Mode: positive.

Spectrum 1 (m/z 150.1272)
++++ (50-100%): 135.1046. +++ (15-50%): 119.0753; 120.0814 [C8H10N+]; 134.0953 [C9H12N+]; 150.1262 [C10H16N+ (precursor)]. ++ (4-15%): 103.0491; 106.0661 [C7H8N+]; 116.9285; 117.0706; 133.9782; 134.9382; 136.1082.
ID: Ion formula C10H16N+; adduct and structure open. Class: Pyridines and derivatives. Confidence 1.00. Observed at 1.1 min.

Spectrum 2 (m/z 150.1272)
++++ (50-100%): 134.0943; 135.1033. +++ (15-50%): 134.9415; 150.1283 [C10H16N+ (precursor)]. ++ (4-15%): 91.0537 [C7H7+]; 94.0616; 99.9354; 106.0670 [C7H8N+]; 116.9340; 118.0481; 118.0724; 120.9284; 136.1114 [C9H14N+]; 136.8592. + (0-4%): 143.1700.
ID: Ion formula C10H16N+; adduct and structure open. Confidence 1.00. Observed at 2.2 min.

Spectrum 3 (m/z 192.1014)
++++ (50-100%): 107.0712; 108.0789 [C7H10N+]; 134.0603 [C8H8NO+]; 149.0819; 150.0909 [C9H12NO+]; 192.1040 [C11H14NO2+ (precursor)]. +++ (15-50%): 96.9969; 106.0662 [C7H8N+]; 108.9622; 116.9322; 120.0861; 121.0883; 121.9659; 135.0649; 136.9408; 146.0925; 147.1021; 172.9755; 176.8922. ++ (4-15%): 92.0478 [C6H6N+]; 100.9927; 110.9448; 115.0531 [C9H7+]; 126.1240; 131.0754; 148.0741 [C9H10NO+]; 148.9083; 151.0975; 156.9606; 174.0976; 181.0779; 188.9383.
ID: Ion formula C11H14NO2+; adduct and structure open. Confidence 0.98. Observed at 2.9 min.

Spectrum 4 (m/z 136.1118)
++++ (50-100%): 121.0880. +++ (15-50%): 120.0790 [C8H10N+]; 122.0892; 136.1100. ++ (4-15%): 77.0458; 91.0539 [C7H7+]; 93.0512; 105.0591; 106.0653 [C7H8N+]; 118.0595; 124.0719; 134.0957. + (0-4%): 134.1490.
ID: Ion formula C9H14N+; adduct and structure open. Class: Pyridines and derivatives. Confidence 1.00. Observed at 7.9 min.

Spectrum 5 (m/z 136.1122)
++++ (50-100%): 121.0869. +++ (15-50%): 106.0669 [C7H8N+]; 118.0634; 120.0801 [C8H10N+]; 122.0863; 134.0947; 136.1136 [C9H14N+ (precursor)]. ++ (4-15%): 91.0538 [C7H7+]; 104.0578; 107.0780; 119.0580; 119.0754; 122.8864; 134.1788.
ID: Ion formula C9H14N+; adduct and structure open. Confidence 1.00. Observed at 8.5 min.

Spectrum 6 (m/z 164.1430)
++++ (50-100%): 134.0960 [C9H12N+]; 135.1042. +++ (15-50%): 120.0792 [C8H10N+]; 164.1435 [C11H18N+ (precursor)]. ++ (4-15%): 92.0575; 107.0801; 118.0613; 121.0906; 122.0606; 133.9646; 134.8599; 136.1064; 148.1120 [C10H14N+]; 149.1202; 150.1265 [C10H16N+]. + (0-4%): 146.0999.
ID: C11H18N+; most likely C11H17N as [M+H]+. No structure assigned. Confidence 0.95. Observed at 9.3 min.

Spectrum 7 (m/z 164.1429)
++++ (50-100%): 134.0970 [C9H12N+]; 135.1046. +++ (15-50%): 119.0580; 120.0799 [C8H10N+]; 132.0777; 148.1097; 149.1199. ++ (4-15%): 67.9994; 91.0557 [C7H7+]; 103.0552; 105.0570; 106.0641 [C7H8N+]; 107.0578; 108.0791 [C7H10N+]; 117.0664; 118.0698; 119.0732; 121.0865; 133.0906; 136.1049; 137.1412; 139.0989; 151.1339; 162.1365; 164.1440 [C11H18N+ (precursor)]. + (0-4%): 136.0526.
ID: C11H18N+; most likely C11H17N as [M+H]+. No structure assigned. Class: Pyridines and derivatives. Confidence 0.95. Observed at 10.4 min.

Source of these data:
Organism or sample type: Acropora yongei
MS platform: maXis
Preparation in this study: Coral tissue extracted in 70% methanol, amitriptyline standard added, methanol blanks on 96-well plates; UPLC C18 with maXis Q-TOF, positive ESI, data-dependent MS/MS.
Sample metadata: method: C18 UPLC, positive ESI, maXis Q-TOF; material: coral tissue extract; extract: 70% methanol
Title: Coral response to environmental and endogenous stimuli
